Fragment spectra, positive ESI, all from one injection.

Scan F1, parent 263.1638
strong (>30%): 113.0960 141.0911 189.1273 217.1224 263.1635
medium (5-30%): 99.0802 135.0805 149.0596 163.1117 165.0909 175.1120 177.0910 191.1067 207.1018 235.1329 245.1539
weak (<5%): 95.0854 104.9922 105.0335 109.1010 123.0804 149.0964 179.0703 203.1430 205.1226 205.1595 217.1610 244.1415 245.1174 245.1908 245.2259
Likely formula C16H22O3 ([M+H]+, ion C16H23O3+). (p = 0.94). RT = 9.0 min.
Peak assignments: 263.1635 precursor; 245.1539 C16H21O2+ loss of H2O; 235.1329 C14H19O3+ loss of C2H4; 217.1224 C14H17O2+ loss of C2H6O; 207.1018 C12H15O3+ loss of C4H8; 191.1067 C12H15O2+ loss of C4H8O; 189.1273 C13H17O+ loss of C3H6O2; 177.0910 C11H13O2+ loss of C5H10O; 175.1120 C12H15O+ loss of C4H8O2; 165.0909 C10H13O2+ loss of C6H10O; 163.1117 C11H15O+; 149.0596 C9H9O2+; 141.0911 C8H13O2+; 135.0805 C9H11O+; 123.0804 C8H11O+; 113.0960 C7H13O+; 99.0802 C6H11O+; 95.0854 C7H11+

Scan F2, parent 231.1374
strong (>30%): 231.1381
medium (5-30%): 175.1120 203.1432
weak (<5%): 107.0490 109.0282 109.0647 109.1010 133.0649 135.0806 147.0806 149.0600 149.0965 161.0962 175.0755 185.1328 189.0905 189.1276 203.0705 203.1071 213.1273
Ion formula C15H19O2+; adduct and structure open. (p = 1.00). RT = 9.1 min.
Peak assignments: 231.1381 precursor; 213.1273 C15H17O+ loss of H2O; 203.1432 C14H19O+ loss of CO; 203.1071 C13H15O2+ loss of C2H4; 189.1276 C13H17O+ loss of C2H2O; 189.0905 C12H13O2+ loss of C3H6; 185.1328 C14H17+ loss of CH2O2; 175.1120 C12H15O+ loss of C3H4O; 175.0755 C11H11O2+ loss of C4H8; 161.0962 C11H13O+ loss of C4H6O; 149.0965 C10H13O+ loss of C5H6O; 149.0600 C9H9O2+ loss of C6H10; 147.0806 C10H11O+ loss of C5H8O; 135.0806 C9H11O+ loss of C6H8O; 133.0649 C9H9O+ loss of C6H10O; 109.1010 C8H13+; 109.0647 C7H9O+; 109.0282 C6H5O2+; 107.0490 C7H7O+

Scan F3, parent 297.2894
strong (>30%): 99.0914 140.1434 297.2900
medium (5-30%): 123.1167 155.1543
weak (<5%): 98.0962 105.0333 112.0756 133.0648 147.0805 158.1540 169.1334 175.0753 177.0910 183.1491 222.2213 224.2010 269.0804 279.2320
Likely formula C18H36N2O ([M+H]+, ion C18H37N2O+). (p = 0.86). RT = 9.4 min.
Chance of each structure for C18H36N2O [M+H]+: N-(2,2,6,6-tetramethylpiperidin-4-yl)nonanamide, CCCCCCCCC(=O)NC1CC(C)(C)NC(C)(C)C1: 16%; CC1(C)CC(OC2CC(C)(C)NC(C)(C)C2)CC(C)(C)N1: 14%; CC1(C)CCCC(C)(C)N1N1C(C)(C)CC(O)CC1(C)C: 10%; something else: 60%
Peak assignments: 297.2900 precursor; 224.2010 C14H26NO+ loss of C4H11N; 183.1491 C10H19N2O+; 169.1334 C9H17N2O+; 155.1543 C9H19N2+; 140.1434 C9H18N+; 123.1167 C9H15+; 99.0914 C5H11N2+; 98.0962 C6H12N+

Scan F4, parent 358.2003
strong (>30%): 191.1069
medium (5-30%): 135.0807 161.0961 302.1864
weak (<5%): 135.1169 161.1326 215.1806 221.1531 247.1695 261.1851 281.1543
Ion formula C21H28NO4+; adduct and structure open. (p = 1.00). RT = 9.4 min.
Peak assignments: 302.1864 C19H26O3+•; 247.1695 C16H23O2+; 191.1069 C12H15O2+; 161.0961 C11H13O+; 135.0807 C9H11O+

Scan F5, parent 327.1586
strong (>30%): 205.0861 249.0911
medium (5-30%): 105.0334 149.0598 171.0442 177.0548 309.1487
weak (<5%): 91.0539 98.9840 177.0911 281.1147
Ion formula C20H23O4+; adduct and structure open. (p = 1.00). RT = 9.7 min.
Peak assignments: 309.1487 C20H21O3+ loss of H2O; 249.0911 C17H13O2+ loss of C3H10O2; 205.0861 C12H13O3+; 177.0548 C10H9O3+; 171.0442 C11H7O2+; 149.0598 C9H9O2+; 105.0334 C7H5O+

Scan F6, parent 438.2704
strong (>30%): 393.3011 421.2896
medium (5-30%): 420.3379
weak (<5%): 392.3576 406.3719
Unknown. RT = 10.1 min

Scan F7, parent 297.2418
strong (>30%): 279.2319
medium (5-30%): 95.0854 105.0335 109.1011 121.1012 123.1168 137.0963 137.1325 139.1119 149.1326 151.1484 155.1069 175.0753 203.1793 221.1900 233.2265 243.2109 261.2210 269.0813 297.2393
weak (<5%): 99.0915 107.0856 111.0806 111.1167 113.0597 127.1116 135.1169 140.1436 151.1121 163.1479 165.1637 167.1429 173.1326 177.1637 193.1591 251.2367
Ion formula C18H33O3+; adduct and structure open. (p = 1.00). RT = 10.4 min.
Peak assignments: 297.2393 precursor; 279.2319 C18H31O2+ loss of H2O; 261.2210 C18H29O+ loss of 2 H2O; 243.2109 C18H27+ loss of 3 H2O; 233.2265 C17H29+ loss of CH2O2 + H2O; 221.1900 C15H25O+ loss of C3H8O2; 203.1793 C15H23+ loss of C3H10O3; 193.1591 C13H21O+; 155.1069 C9H15O2+; 151.1484 C11H19+; 149.1326 C11H17+; 139.1119 C9H15O+; 137.1325 C10H17+; 137.0963 C9H13O+; 135.1169 C10H15+; 123.1168 C9H15+; 121.1012 C9H13+; 111.1167 C8H15+; 109.1011 C8H13+; 105.0335 C7H5O+; 95.0854 C7H11+

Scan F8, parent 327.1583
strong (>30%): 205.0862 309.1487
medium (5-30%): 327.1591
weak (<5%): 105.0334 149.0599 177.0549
Likely formula C20H22O4 ([M+H]+, ion C20H23O4+). (p = 1.00). RT = 10.9 min.
Chance of each structure for C20H22O4 [M+H]+: CCOc1ccc(C(=O)CCC(=O)c2ccc(OCC)cc2)cc1 (in silico): 21%; something else: 79%
Peak assignments: 327.1591 precursor; 309.1487 C20H21O3+ loss of H2O; 205.0862 C12H13O3+

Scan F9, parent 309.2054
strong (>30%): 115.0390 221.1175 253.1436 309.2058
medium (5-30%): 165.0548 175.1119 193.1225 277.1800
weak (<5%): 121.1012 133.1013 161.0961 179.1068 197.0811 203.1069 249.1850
Ion formula C18H29O4+; adduct and structure open. (p = 0.99). RT = 11.0 min.
Peak assignments: 309.2058 precursor; 277.1800 C17H25O3+ loss of CH4O; 253.1436 C14H21O4+ loss of C4H8; 221.1175 C13H17O3+ loss of C5H12O; 197.0811 C10H13O4+; 193.1225 C12H17O2+; 175.1119 C12H15O+; 165.0548 C9H9O3+; 115.0390 C5H7O3+

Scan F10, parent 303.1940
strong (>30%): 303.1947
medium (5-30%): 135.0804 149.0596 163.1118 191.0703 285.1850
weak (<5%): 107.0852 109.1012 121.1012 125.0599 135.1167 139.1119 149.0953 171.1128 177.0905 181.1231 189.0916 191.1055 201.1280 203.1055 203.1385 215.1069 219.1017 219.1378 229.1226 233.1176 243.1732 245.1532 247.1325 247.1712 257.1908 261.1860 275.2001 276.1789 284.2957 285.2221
Ion formula C19H27O3+; adduct and structure open. (p = 0.99). RT = 11.7 min.
Peak assignments: 303.1947 precursor; 285.1850 C19H25O2+ loss of H2O; 275.2001 C18H27O2+ loss of CO; 261.1860 C17H25O2+ loss of C2H2O; 257.1908 C18H25O+ loss of CH2O2; 247.1325 C15H19O3+ loss of C4H8; 245.1532 C16H21O2+ loss of C3H6O; 233.1176 C14H17O3+ loss of C5H10; 229.1226 C15H17O2+ loss of C4H10O; 219.1378 C14H19O2+ loss of C5H8O; 219.1017 C13H15O3+ loss of C6H12; 215.1069 C14H15O2+ loss of C5H12O; 201.1280 C14H17O+; 191.0703 C11H11O3+; 189.0916 C12H13O2+; 181.1231 C11H17O2+; 177.0905 C11H13O2+; 163.1118 C11H15O+; 149.0953 C10H13O+; 149.0596 C9H9O2+; 139.1119 C9H15O+; 135.1167 C10H15+; 135.0804 C9H11O+; 125.0599 C7H9O2+; 121.1012 C9H13+; 109.1012 C8H13+; 107.0852 C8H11+

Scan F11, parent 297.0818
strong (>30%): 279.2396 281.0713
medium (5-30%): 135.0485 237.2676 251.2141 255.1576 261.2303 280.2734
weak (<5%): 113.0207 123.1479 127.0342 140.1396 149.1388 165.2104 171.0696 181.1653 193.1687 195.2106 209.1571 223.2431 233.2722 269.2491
Not annotated. RT = 12.5 min

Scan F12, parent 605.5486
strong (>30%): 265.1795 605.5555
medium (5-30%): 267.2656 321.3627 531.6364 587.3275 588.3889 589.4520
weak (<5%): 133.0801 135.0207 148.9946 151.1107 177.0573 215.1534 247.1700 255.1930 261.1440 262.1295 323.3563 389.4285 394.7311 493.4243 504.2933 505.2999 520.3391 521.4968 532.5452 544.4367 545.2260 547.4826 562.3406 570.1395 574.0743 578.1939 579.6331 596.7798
Unknown. RT = 12.9 min

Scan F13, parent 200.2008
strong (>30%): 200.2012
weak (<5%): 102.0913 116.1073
Likely formula C12H25NO ([M+H]+, ion C12H26NO+). (p = 0.97). RT = 13.0 min.
Chance of each structure for C12H25NO [M+H]+: Dodecanamide, CCCCCCCCCCCC(N)=O: 22%; N,N-Dimethyldecanamide, CCCCCCCCCC(=O)N(C)C: 8%; something else: 70%
Peak assignments: 200.2012 precursor; 116.1073 C6H14NO+ loss of C6H12; 102.0913 C5H12NO+ loss of C7H14

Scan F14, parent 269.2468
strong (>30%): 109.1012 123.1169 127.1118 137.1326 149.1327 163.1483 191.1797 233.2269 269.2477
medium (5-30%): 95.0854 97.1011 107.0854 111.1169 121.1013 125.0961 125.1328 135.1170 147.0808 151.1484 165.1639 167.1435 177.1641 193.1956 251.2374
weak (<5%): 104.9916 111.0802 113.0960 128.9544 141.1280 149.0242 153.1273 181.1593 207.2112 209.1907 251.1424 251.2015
Likely formula C17H32O2 ([M+H]+, ion C17H33O2+). (p = 0.85). RT = 13.8 min.
Peak assignments: 269.2477 precursor; 251.2374 C17H31O+ loss of H2O; 233.2269 C17H29+ loss of 2 H2O; 209.1907 C14H25O+ loss of C3H8O; 193.1956 C14H25+ loss of C3H8O2; 191.1797 C14H23+ loss of C3H10O2; 167.1435 C11H19O+; 165.1639 C12H21+; 151.1484 C11H19+; 137.1326 C10H17+; 135.1170 C10H15+; 127.1118 C8H15O+; 125.1328 C9H17+; 125.0961 C8H13O+; 123.1169 C9H15+; 121.1013 C9H13+; 111.1169 C8H15+; 109.1012 C8H13+; 107.0854 C8H11+; 97.1011 C7H13+; 95.0854 C7H11+

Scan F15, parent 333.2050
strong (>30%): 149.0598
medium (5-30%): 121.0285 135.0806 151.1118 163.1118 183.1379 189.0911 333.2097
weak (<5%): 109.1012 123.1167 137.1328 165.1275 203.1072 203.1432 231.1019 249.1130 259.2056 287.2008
Ion formula C20H29O4+; adduct and structure open. (p = 0.99). RT = 14.0 min.
Peak assignments: 333.2097 precursor; 287.2008 C19H27O2+ loss of CH2O2; 203.1072 C13H15O2+; 189.0911 C12H13O2+; 183.1379 C11H19O2+; 163.1118 C11H15O+; 151.1118 C10H15O+; 149.0598 C9H9O2+; 135.0806 C9H11O+; 121.0285 C7H5O2+; 109.1012 C8H13+

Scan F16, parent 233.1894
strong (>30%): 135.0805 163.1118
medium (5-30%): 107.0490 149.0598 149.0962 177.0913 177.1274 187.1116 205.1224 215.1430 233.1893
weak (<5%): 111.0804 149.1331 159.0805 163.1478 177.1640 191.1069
Ion formula C16H25O+; adduct and structure open. (p = 1.00). RT = 14.4 min.
Chance of each structure for C16H24O [M+H]+: 6-ethoxy-1,1,4,4-tetramethyl-2,3-dihydronaphthalene, CCOc1ccc2c(c1)C(C)(C)CCC2(C)C: 6%; 3-ethyl-5,5,8,8-tetramethyl-6,7-dihydronaphthalen-2-ol, CCc1cc2c(cc1O)C(C)(C)CCC2(C)C: 5%; something else: 89%
Peak assignments: 233.1893 precursor; 177.1274 C12H17O+ loss of C4H8; 163.1118 C11H15O+ loss of C5H10; 149.0962 C10H13O+ loss of C6H12; 135.0805 C9H11O+ loss of C7H14; 107.0490 C7H7O+

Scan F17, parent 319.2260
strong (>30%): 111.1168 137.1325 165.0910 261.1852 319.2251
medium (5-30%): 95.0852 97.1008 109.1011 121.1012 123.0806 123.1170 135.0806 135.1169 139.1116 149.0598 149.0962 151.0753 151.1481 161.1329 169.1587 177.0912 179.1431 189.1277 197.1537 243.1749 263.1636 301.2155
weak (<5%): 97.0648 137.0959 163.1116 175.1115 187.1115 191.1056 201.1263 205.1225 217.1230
Ion formula C20H31O3+; adduct and structure open. (p = 0.99). RT = 14.5 min.
Peak assignments: 319.2251 precursor; 301.2155 C20H29O2+ loss of H2O; 263.1636 C16H23O3+ loss of C4H8; 261.1852 C17H25O2+ loss of C3H6O; 243.1749 C17H23O+ loss of C3H8O2; 205.1225 C13H17O2+; 197.1537 C12H21O2+; 189.1277 C13H17O+; 187.1115 C13H15O+; 179.1431 C12H19O+; 177.0912 C11H13O2+; 175.1115 C12H15O+; 169.1587 C11H21O+; 165.0910 C10H13O2+; 163.1116 C11H15O+; 161.1329 C12H17+; 151.1481 C11H19+; 151.0753 C9H11O2+; 149.0962 C10H13O+; 149.0598 C9H9O2+; 139.1116 C9H15O+; 137.1325 C10H17+; 137.0959 C9H13O+; 135.1169 C10H15+; 135.0806 C9H11O+; 123.1170 C9H15+; 123.0806 C8H11O+; 121.1012 C9H13+; 111.1168 C8H15+; 109.1011 C8H13+; 97.1008 C7H13+; 95.0852 C7H11+

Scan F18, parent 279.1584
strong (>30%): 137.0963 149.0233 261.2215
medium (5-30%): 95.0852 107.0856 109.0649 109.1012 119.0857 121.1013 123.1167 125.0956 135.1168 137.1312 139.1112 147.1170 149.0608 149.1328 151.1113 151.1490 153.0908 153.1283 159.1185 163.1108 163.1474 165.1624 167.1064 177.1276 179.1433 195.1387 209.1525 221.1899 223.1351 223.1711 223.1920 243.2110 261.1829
Ion formula C16H23O4+; adduct and structure open. Class: Benzene and substituted derivatives. (p = 0.99). RT = 14.6 min.
Peak assignments: 195.1387 C12H19O2+ loss of C4H4O2; 179.1433 C12H19O+; 177.1276 C12H17O+; 167.1064 C10H15O2+; 163.1474 C12H19+; 163.1108 C11H15O+; 153.1283 C10H17O+; 153.0908 C9H13O2+; 151.1490 C11H19+; 151.1113 C10H15O+; 149.1328 C11H17+; 149.0233 C8H5O3+; 147.1170 C11H15+; 139.1112 C9H15O+; 137.0963 C9H13O+; 135.1168 C10H15+; 125.0956 C8H13O+; 123.1167 C9H15+; 121.1013 C9H13+; 119.0857 C9H11+; 109.1012 C8H13+; 109.0649 C7H9O+; 107.0856 C8H11+; 95.0852 C7H11+

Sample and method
Species: Homo sapiens
Mass spectrometer: LTQ Orbitrap Velos
Study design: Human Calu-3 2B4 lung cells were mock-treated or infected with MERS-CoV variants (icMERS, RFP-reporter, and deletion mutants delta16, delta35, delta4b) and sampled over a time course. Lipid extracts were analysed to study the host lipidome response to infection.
Treatment: icMERS-CoV infection
Time: 0 hours
Material: Calu-3 2B4 cells
Method: lipidomics, positive mode
Project: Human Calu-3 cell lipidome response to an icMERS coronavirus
